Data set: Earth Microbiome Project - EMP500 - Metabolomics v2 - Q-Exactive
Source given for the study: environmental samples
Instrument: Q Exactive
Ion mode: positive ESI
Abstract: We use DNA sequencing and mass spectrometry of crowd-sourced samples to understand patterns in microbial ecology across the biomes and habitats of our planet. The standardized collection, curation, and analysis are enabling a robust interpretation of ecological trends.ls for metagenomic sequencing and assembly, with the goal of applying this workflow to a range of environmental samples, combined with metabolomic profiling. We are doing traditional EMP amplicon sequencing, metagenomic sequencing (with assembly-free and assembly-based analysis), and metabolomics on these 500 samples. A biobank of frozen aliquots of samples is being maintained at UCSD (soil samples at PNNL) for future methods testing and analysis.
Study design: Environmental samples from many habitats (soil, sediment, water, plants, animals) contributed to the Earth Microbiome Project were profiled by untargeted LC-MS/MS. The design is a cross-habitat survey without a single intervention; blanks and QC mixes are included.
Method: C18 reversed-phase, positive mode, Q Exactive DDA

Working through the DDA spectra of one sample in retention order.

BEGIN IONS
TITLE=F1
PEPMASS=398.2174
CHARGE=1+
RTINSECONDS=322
55.0547 4 C4H7+
67.0546 4 C5H7+
81.0701 8 C6H9+
83.0850 4
93.0698 9 C7H9+
95.0490 4 C6H7O+
95.0855 8 C7H11+
97.1012 6 C7H13+
105.0335 50 C7H5O+
105.0699 6 C8H9+
107.0855 5 C8H11+
109.0649 4
109.1009 5 C8H13+
119.0857 4 C9H11+
125.0960 8 C8H13O+
131.0862 3
134.1053 3
135.1166 4
137.0965 4
145.1008 8 C11H13+
146.1037 4
149.0596 100 C9H9O2+
159.1166 4 C12H15+
161.1321 4 C12H17+
189.1122 3
200.1513 3
215.1279 66 C11H19O4+ (C9H13NO3 lost)
332.8600 3
END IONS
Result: Likely formula C20H28O7 ([M+NH4]+, ion C20H32NO7+). (p = 0.97).
Structure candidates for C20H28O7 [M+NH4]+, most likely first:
- 0.20 O=C(O)CCCCCCCC(=O)OCCOCCOC(=O)c1ccccc1 (in silico)
- 0.80 not listed

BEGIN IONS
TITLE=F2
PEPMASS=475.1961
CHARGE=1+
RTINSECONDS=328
59.0496 35 C3H7O+
79.0546 3
81.0701 5 C6H9+
89.0597 11 C4H9O2+
93.0701 5 C7H9+
95.0856 5 C7H11+
105.0335 35 C7H5O+
107.0854 7 C8H11+
109.1015 4
117.0909 9 C6H13O2+
119.0858 4
121.1015 4
125.0962 4
133.1014 4
135.1169 4 C10H15+
145.1015 5 C11H13+
147.1166 6 C11H15+
149.0233 27 C8H5O3+
149.0596 100 C9H9O2+
149.0959 4
161.0358 7
163.0752 64 C10H11O2+
163.1119 4
193.0858 10 C11H13O3+
205.1229 6 C13H17O2+
355.1647 4
415.1850 7
457.3289 3
END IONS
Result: Best ion formula, uncertain: C25H31O9+. (p = 0.77)

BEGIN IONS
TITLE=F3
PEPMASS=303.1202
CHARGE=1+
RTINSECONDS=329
67.0545 4 C5H7+
79.0544 5 C6H7+
81.0700 9 C6H9+
93.0699 7 C7H9+
95.0491 5 C6H7O+
95.0855 9 C7H11+
105.0699 6 C8H9+ (C7H11NaO5 lost)
107.0855 7 C8H11+ (C7H9NaO5 lost)
109.0648 13 C7H9O+ (C8H11NaO4 lost)
109.1011 4 C8H13+ (C7H7NaO5 lost)
119.0853 9 C9H11+ (C6H9NaO5 lost)
121.1014 5
123.0803 3 C8H11O+ (C7H9NaO4 lost)
131.0854 7 C10H11+ (C5H9NaO5 lost)
133.0648 3 C9H9O+ (C6H11NaO4 lost)
133.1011 9 C10H13+ (C5H7NaO5 lost)
137.0594 7 C8H9O2+ (C7H11NaO3 lost)
145.1012 9 C11H13+ (C4H7NaO5 lost)
147.1164 7 C11H15+ (C4H5NaO5 lost)
149.0963 5 C10H13O+ (C5H7NaO4 lost)
157.1010 4 C12H13+ (C3H7NaO5 lost)
159.1168 6 C12H15+ (C3H5NaO5 lost)
161.1322 3 C12H17+ (C3H3NaO5 lost)
169.1016 3 C13H13+ (C2H7NaO5 lost)
239.1791 3
257.1903 6
285.1853 4
303.1205 100 C15H20NaO5+ (precursor)
END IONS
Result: Likely formula C15H20O5 ([M+Na]+, ion C15H20NaO5+). (p = 0.92)

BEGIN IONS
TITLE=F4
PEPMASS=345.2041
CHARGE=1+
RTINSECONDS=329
81.0699 12 C6H9+
93.0698 15 C7H9+
95.0492 8 C6H7O+
95.0855 19 C7H11+
99.0439 9 C5H7O2+
105.0697 10 C8H9+
107.0855 14 C8H11+
109.0260 43 C4H6NaO2+
109.1011 8 C8H13+
119.0854 15 C9H11+
121.1012 12
123.0414 13 C5H8NaO2+
123.0805 8 C8H11O+
131.0857 9 C10H11+
133.1011 14 C10H13+
145.1010 15 C11H13+
147.1169 10 C11H15+ (C8H15NaO4 lost)
159.1167 12 C12H15+ (C7H15NaO4 lost)
161.1321 8 C12H17+ (C7H13NaO4 lost)
175.1114 11 C12H15O+ (C7H15NaO3 lost)
226.2148 9
229.1201 8 C13H18NaO2+ (C6H12O2 lost)
245.1511 100 C14H22NaO2+ (C5H8O2 lost)
259.1668 15 C15H24NaO2+ (C4H6O2 lost)
285.1949 16
327.1952 8
327.2312 9
345.2058 42 C19H30NaO4+ (precursor)
END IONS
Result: Likely formula C19H30O4 ([M+Na]+, ion C19H30NaO4+). (p = 0.92)

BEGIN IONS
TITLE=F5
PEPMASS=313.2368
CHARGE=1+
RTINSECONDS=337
57.0339 18 C3H5O+
57.0703 25 C4H9+
67.0545 32 C5H7+
69.0702 39 C5H9+
71.0857 100 C5H11+
81.0699 71 C6H9+
83.0854 44 C6H11+
85.1012 24 C6H13+
93.0696 29 C7H9+
95.0854 71 C7H11+
97.1012 44 C7H13+
99.0803 95
105.0698 21 C8H9+
107.0855 44 C8H11+
109.1012 59 C8H13+
111.1168 19 C8H15+
113.0961 27
119.0856 24 C9H11+ (C9H22O4 lost)
121.1009 28
123.1162 23 C9H15+ (C9H18O4 lost)
125.0959 19 C8H13O+ (C10H20O3 lost)
133.1010 32 C10H13+ (C8H20O4 lost)
137.1325 18 C10H17+ (C8H16O4 lost)
147.1166 21 C11H15+ (C7H18O4 lost)
203.1797 37 C15H23+ (C3H10O4 lost)
257.2104 38
295.2460 30
313.2377 38 C18H33O4+ (precursor)
END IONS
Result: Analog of MG 16:1; mass difference -16.0313, -CH4. That gives C18H32O4 ([M+H]+). Treat the relationship as a lead only.

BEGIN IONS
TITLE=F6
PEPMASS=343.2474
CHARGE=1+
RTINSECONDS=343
55.0547 34 C4H7+
57.0339 6 C3H5O+
57.0703 100 C4H9+
67.0545 20 C5H7+
69.0338 6 C4H5O+
69.0701 14 C5H9+
79.0543 24 C6H7+
81.0700 20 C6H9+
83.0856 22 C6H11+
85.0648 6 C5H9O+
93.0699 11 C7H9+
95.0855 11 C7H11+
97.1011 55 C7H13+
105.0697 7 C8H9+
107.0854 28 C8H11+
109.0648 7 C7H9O+
109.1010 28 C8H13+
121.1011 10
123.0799 5 C8H11O+
125.0959 53 C8H13O+
127.0752 6 C7H11O2+
127.1116 71 C8H15O+
143.1063 12 C8H15O2+
145.1012 7 C11H13+ (C8H22O5 lost)
159.1166 7 C12H15+ (C7H20O5 lost)
181.0495 5
199.1317 5
201.1479 5 C11H21O3+ (C8H14O2 lost)
END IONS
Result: Ion formula C19H35O5+; adduct and structure open. (p = 1.00)

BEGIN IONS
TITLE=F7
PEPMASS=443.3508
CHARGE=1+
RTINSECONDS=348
81.0700 66 C6H9+
93.0696 32 C7H9+
95.0854 100 C7H11+
98.9841 77
107.0854 71 C8H11+
109.0647 29 C7H9O+
109.1011 72 C8H13+
119.0855 53 C9H11+
121.1010 91
133.1010 64 C10H13+
135.1166 46 C10H15+
147.1167 52 C11H15+
149.1324 69 C11H17+
159.1169 42 C12H15+
161.1324 36 C12H17+
173.0210 32
173.1325 42 C13H17+
175.1481 45 C13H19+
177.1636 71 C13H21+
187.1476 35 C14H19+
189.1634 56 C14H21+
203.1791 37 C15H23+
247.2059 29
395.3288 36
407.3303 31 C29H43O+ (2 H2O lost)
413.3414 57
425.3417 85 C29H45O2+ (H2O lost)
443.3510 59 C29H47O3+ (precursor)
END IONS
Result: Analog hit: Panaxatriol | CC1(C)CCCC(C)(C2CCC3(C)C2C(O)CC2C4(C)CCC(O)C(C)(C)C4C(O)CC23C)O1 | [M+H-H2O]+ | delta -16.0313 | -CH4. That gives C29H47O3+. The link is tentative.

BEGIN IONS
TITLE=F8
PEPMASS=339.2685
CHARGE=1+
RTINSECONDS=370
57.0703 26 C4H9+
67.0545 31 C5H7+
69.0702 32 C5H9+
71.0858 33 C5H11+
81.0700 100 C6H9+
83.0856 27 C6H11+
93.0698 54 C7H9+
95.0854 79 C7H11+
97.1011 24 C7H13+
105.0698 38 C8H9+
107.0854 51 C8H11+
109.1011 44 C8H13+
111.0803 25 C7H11O+
119.0854 47 C9H11+
121.1011 60
133.1012 43 C10H13+
135.1165 26 C10H15+
145.1008 37 C11H13+ (C13H22O lost)
147.1167 45 C11H15+ (C13H20O lost)
157.1011 25 C12H13+ (C12H22O lost)
159.1166 43 C12H15+ (C12H20O lost)
161.1324 40 C12H17+ (C12H18O lost)
173.1323 26 C13H17+ (C11H18O lost)
187.1479 24 C14H19+ (C10H16O lost)
189.1634 28 C14H21+ (C10H14O lost)
237.2212 33 C16H29O+ (C8H6 lost)
275.2000 27
339.2726 46
END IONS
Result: Ion formula C24H35O+; adduct and structure open. (p = 0.99)

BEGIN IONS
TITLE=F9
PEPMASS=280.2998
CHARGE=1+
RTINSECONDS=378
55.0548 4 C4H7+
57.0703 2 C4H9+
67.0546 18 C5H7+
68.0579 5
69.0702 6 C5H9+
71.0859 2 C5H11+
79.0543 2 C6H7+
81.0700 27 C6H9+ (C13H29N lost)
82.0733 9
83.0856 5 C6H11+ (C13H27N lost)
93.0699 3 C7H9+ (C12H29N lost)
94.0732 2
95.0854 24 C7H11+ (C12H27N lost)
96.0888 10
97.1011 3 C7H13+ (C12H25N lost)
107.0854 3 C8H11+ (C11H27N lost)
108.0888 2
109.1012 11 C8H13+ (C11H25N lost)
110.1045 4
121.1009 3
122.1044 3
123.1166 5 C9H15+ (C10H23N lost)
124.1201 3
136.1202 2
137.1328 2 C10H17+ (C9H21N lost)
138.1355 3
174.1358 2
280.2997 100 C19H38N+ (precursor)
END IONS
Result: Ion formula C19H38N+; adduct and structure open. (p = 1.00)

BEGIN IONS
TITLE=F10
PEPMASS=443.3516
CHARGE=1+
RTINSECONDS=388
81.0700 41 C6H9+
93.0699 24 C7H9+
95.0855 63 C7H11+
97.0648 100 C6H9O+
105.0698 31 C8H9+
107.0855 53 C8H11+
109.1011 47 C8H13+
119.0854 50 C9H11+
121.1012 50
133.1011 47 C10H13+
135.1165 32 C10H15+
145.1008 32 C11H13+
147.1166 40 C11H15+
149.1323 26 C11H17+
157.1009 24
159.1167 70 C12H15+
161.1324 46 C12H17+
173.1326 36 C13H17+
175.1480 52 C13H19+
177.1636 28 C13H21+
187.1480 28 C14H19+
189.1637 40 C14H21+
193.1586 33 C13H21O+
199.1481 34 C15H19+
201.1637 33 C15H21+
213.1637 25 C16H21+
367.2992 40 C26H39O+ (C3H8O2 lost)
425.3419 89 C29H45O2+ (H2O lost)
END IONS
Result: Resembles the [M+H]+ spectrum of 22-Hydoxy-2-hopen-1-one (CC(C)(O)C1CCC2(C)C1CCC1(C)C2CCC2C3(C)C(=O)C=CC(C)(C)C3CCC21C, m/z 441.3727); the precursor differs by +O -CH2. Likely C29H46O3, observed as [M+H]+. The link is tentative.

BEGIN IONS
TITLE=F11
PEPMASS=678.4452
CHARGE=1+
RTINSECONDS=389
57.0703 12 C4H9+
71.0858 24 C5H11+
73.0286 14 C3H5O2+
73.0650 8 C4H9O+
80.0545 13
85.1012 13 C6H13+
87.0441 34 C4H7O2+
89.0597 100 C4H9O2+
90.0629 4
91.0541 3
93.0697 4
102.0674 11
107.0854 3
117.0908 6 C6H13O2+
121.0645 15 C8H9O+
124.0804 5
131.0702 7 C6H11O3+
133.0858 54 C6H13O3+
146.0938 4
147.0803 5 C10H11O+
149.0958 4
165.0906 5 C10H13O2+
175.0962 5 C8H15O4+
177.1124 17 C8H17O4+
199.1249 5
221.1381 5 C10H21O5+
247.2056 8 C17H27O+
291.2323 9 C19H31O2+
END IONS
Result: Likely formula C34H60O12 ([M+NH4]+, ion C34H64NO12+). (p = 0.97).
Structure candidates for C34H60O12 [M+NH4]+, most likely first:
- 0.08 CCCCCCCCCc1ccc(OCCOCCOCCOCCOCCOCCOCCOCCOCCOC(=O)O)cc1 (in silico)
- 0.04 CCCCCCCCc1ccc(OCCOCCOCCOCCOCCOCCOCCOCCOCCOCC(=O)O)cc1
- 0.04 CCCCCCCC(=O)c1ccc(OCCOCCOCCOCCOCCOCCOCCOCCOCCOCCO)cc1
- 0.84 not listed

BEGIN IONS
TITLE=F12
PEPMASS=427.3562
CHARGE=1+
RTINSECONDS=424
57.0704 37 C4H9+
71.0858 34
81.0700 53 C6H9+
89.0597 86
95.0855 100 C7H11+
107.0855 51 C8H11+
109.1012 97 C8H13+
119.0855 42 C9H11+
121.1012 66
123.1169 40 C9H15+
133.0860 43
133.1010 48 C10H13+
135.1167 47 C10H15+
147.1168 45 C11H15+
149.1323 34 C11H17+
159.1168 27 C12H15+
161.1326 42 C12H17+
163.1484 24 C12H19+
173.1323 25 C13H17+
175.1482 48 C13H19+
177.1638 41 C13H21+
187.1482 24 C14H19+
189.1636 56 C14H21+
191.1793 36 C14H23+
201.1636 27 C15H21+
203.1796 49 C15H23+
409.3468 47 C29H45O+ (H2O lost)
427.3579 75 C29H47O2+ (precursor)
END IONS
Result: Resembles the [M+H-H2O]+ spectrum of 24(S)-hydroxycholesterol (CC(C)C(O)CCC(C)C1CCC2C3CC=C4CC(O)CCC4(C)C3CCC12C, m/z 385.3465); the precursor differs by +C2H2O. Ion formula C29H47O2+. The formula is firmer than the structure.

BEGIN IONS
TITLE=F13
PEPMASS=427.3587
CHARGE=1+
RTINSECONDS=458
55.0546 20 C4H7+
57.0704 22 C4H9+
69.0701 40 C5H9+
71.0858 14 C5H11+
81.0700 45 C6H9+
83.0856 95 C6H11+
93.0699 21 C7H9+
95.0855 43 C7H11+
97.1010 16 C7H13+
105.0697 14 C8H9+
107.0854 25 C8H11+
109.1011 31 C8H13+
119.0854 12 C9H11+
121.1008 19
123.1163 13 C9H15+
133.1010 31 C10H13+
135.1168 17 C10H15+
145.1010 21 C11H13+
147.1165 14 C11H15+
157.1009 13 C12H13+
159.1167 19 C12H15+
173.1322 11 C13H17+
191.1062 11
251.1792 13
253.1948 11 C19H25+ (C10H22O2 lost)
391.3365 12 C29H43+ (2 H2O lost)
409.3473 100 C29H45O+ (H2O lost)
427.3527 86 C29H47O2+ (precursor)
END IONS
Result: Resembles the [M+H-H2O]+ spectrum of cholestan-6-oxo-3,5-diol (LMST01010126) (CC(C)CCCC(C)C1CCC2C3CC(=O)C4(O)CC(O)CCC4(C)C3CCC12C, m/z 401.3414); the precursor differs by +C2H2. Ion formula C29H47O2+. Reads as C2H2 more (two carbons and a double bond). The link is tentative.

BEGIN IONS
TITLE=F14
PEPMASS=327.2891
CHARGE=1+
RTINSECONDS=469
55.0548 34 C4H7+
57.0704 33 C4H9+
67.0545 38 C5H7+
69.0702 99 C5H9+
71.0858 26 C5H11+
81.0700 84 C6H9+
83.0856 98 C6H11+
93.0698 37 C7H9+
95.0855 100 C7H11+
97.1011 83 C7H13+
105.0700 21
107.0855 31 C8H11+
109.1010 63 C8H13+
111.1169 48 C8H15+
119.0856 33 C9H11+
121.1010 38
123.1167 26 C9H15+
133.1010 36 C10H13+ (C10H26O3 lost)
135.1168 37 C10H15+ (C10H24O3 lost)
147.1165 27 C11H15+ (C9H24O3 lost)
149.1327 32 C11H17+ (C9H22O3 lost)
151.0025 30
161.1319 38
169.0131 21
175.1483 23
197.0077 61
245.2270 30
263.2365 31 C18H31O+ (C2H8O2 lost)
END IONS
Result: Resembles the [M+H]+ spectrum of FA 18:1 (m/z 283.2632); the precursor differs by +C2H4O. Formula C20H38O3, [M+H]+. The formula is firmer than the structure.

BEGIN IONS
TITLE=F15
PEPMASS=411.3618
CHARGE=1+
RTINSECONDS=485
81.0700 41 C6H9+
93.0699 18 C7H9+
95.0855 100 C7H11+
105.0696 19 C8H9+
107.0854 45 C8H11+
109.1011 79 C8H13+
119.0854 36 C9H11+
121.1011 46
123.1166 35 C9H15+
133.1010 40 C10H13+
135.1167 42 C10H15+
147.1168 37 C11H15+
149.1324 42 C11H17+
159.1165 22 C12H15+
161.1324 38 C12H17+
163.1480 36 C12H19+
173.1323 19 C13H17+
175.1479 42 C13H19+
177.1636 40 C13H21+
187.1479 34 C14H19+
189.1636 29 C14H21+
191.1792 23 C14H23+
201.1633 27 C15H21+
203.1792 59 C15H23+
215.1795 20 C16H23+ (C13H24O lost)
229.1951 20
393.3548 35
411.3649 90 C29H47O+ (precursor)
END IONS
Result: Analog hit: Ursolic acid | CC1CCC2(C(=O)O)CCC3(C)C(=CCC4C5(C)CCC(O)C(C)(C)C5CCC43C)C2C1C | [M+H-H2O]+ | delta -27.9949 | -CO. Ion formula C29H47O+. The link is tentative.

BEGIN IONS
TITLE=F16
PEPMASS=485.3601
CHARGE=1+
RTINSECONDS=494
69.0701 4 C5H9+
81.0701 15 C6H9+
83.0855 3 C6H11+
93.0700 3 C7H9+
95.0855 20 C7H11+
105.0700 2 C8H9+
107.0855 3 C8H11+
109.1012 12 C8H13+
117.0179 2 C4H5O4+
119.0858 3 C9H11+
121.1010 5
123.1166 12 C9H15+
129.0700 2 C10H9+
133.1013 4 C10H13+
135.1167 4 C10H15+
137.1323 21 C10H17+
149.1325 3 C11H17+
161.1330 2 C12H17+
171.1169 3 C13H15+
173.1322 3 C13H17+
179.1795 2 C13H23+
199.1485 3 C15H19+
201.1641 3 C15H21+
245.1523 3
275.2011 2 C18H27O2+
351.3047 3 C26H39+ (C5H10O4 lost)
425.3416 11 C29H45O2+ (C2H4O2 lost)
485.3596 100 C31H49O4+ (precursor)
END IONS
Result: Ion formula C31H49O4+; adduct and structure open. Class: Prenol lipids. (p = 1.00)

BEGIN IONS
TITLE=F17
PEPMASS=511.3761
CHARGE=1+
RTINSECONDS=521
81.0699 26 C6H9+
95.0854 65 C7H11+
105.0696 20 C8H9+
107.0854 33 C8H11+
109.1009 62 C8H13+
119.0857 48 C9H11+
121.1010 46
133.1011 65 C10H13+
135.1168 33 C10H15+
145.1006 24 C11H13+
147.1166 54 C11H15+
159.1166 22 C12H15+
161.1324 43 C12H17+
163.1481 20 C12H19+
173.1326 30 C13H17+
175.1481 92 C13H19+
177.0180 65 C9H5O4+
177.1634 20 C13H21+
187.1478 63 C14H19+
189.1635 65 C14H21+
201.1631 75 C15H21+
203.1791 100 C15H23+
205.0126 25
215.1796 26 C16H23+
223.0234 70
279.0858 21
391.3351 20 C29H43+ (C4H8O4 lost)
451.3573 25 C31H47O2+ (C2H4O2 lost)
END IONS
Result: Ion formula C33H51O4+; adduct and structure open. Class: Prenol lipids. (p = 1.00)

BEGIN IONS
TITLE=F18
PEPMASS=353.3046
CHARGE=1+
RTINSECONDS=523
55.0547 12 C4H7+
57.0703 46 C4H9+
67.0545 48 C5H7+
69.0701 33 C5H9+
71.0858 22 C5H11+
79.0543 11 C6H7+
81.0700 96 C6H9+
83.0855 25 C6H11+
85.1012 11 C6H13+
93.0697 17 C7H9+
95.0855 100 C7H11+
97.1013 24 C7H13+
105.0701 8
107.0853 15 C8H11+
109.1011 61 C8H13+
121.1008 25
123.1166 42 C9H15+
133.1008 10 C10H13+
135.1166 17 C10H15+
137.1323 13 C10H17+
141.1271 12 C9H17O+
145.1009 9
149.1322 8 C11H17+
183.1376 8 C11H19O2+ (C11H22O lost)
289.2521 11 C20H33O+ (C2H8O2 lost)
307.2632 61
335.2942 17 C22H39O2+ (H2O lost)
353.3089 10 C22H41O3+ (precursor)
END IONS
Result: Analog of FA 18:1; mass difference +70.0419, +C4H6O. Ion C22H41O3+, neutral C22H40O3. The link is tentative.

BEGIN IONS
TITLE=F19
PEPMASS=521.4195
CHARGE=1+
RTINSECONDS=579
57.0704 12 C4H9+
73.9307 6
81.0699 18 C6H9+
95.0856 13 C7H11+
97.0647 7 C6H9O+
101.0232 7 C4H5O3+
109.1011 15 C8H13+
125.0599 19 C7H9O2+
149.0959 29 C10H13O+
163.1119 15 C11H15O+
191.1061 24 C12H15O2+
209.1173 100 C12H17O3+
508.7006 6
521.4180 24 C32H57O5+ (precursor)
END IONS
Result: Best ion formula, uncertain: C32H57O5+. (p = 0.53)
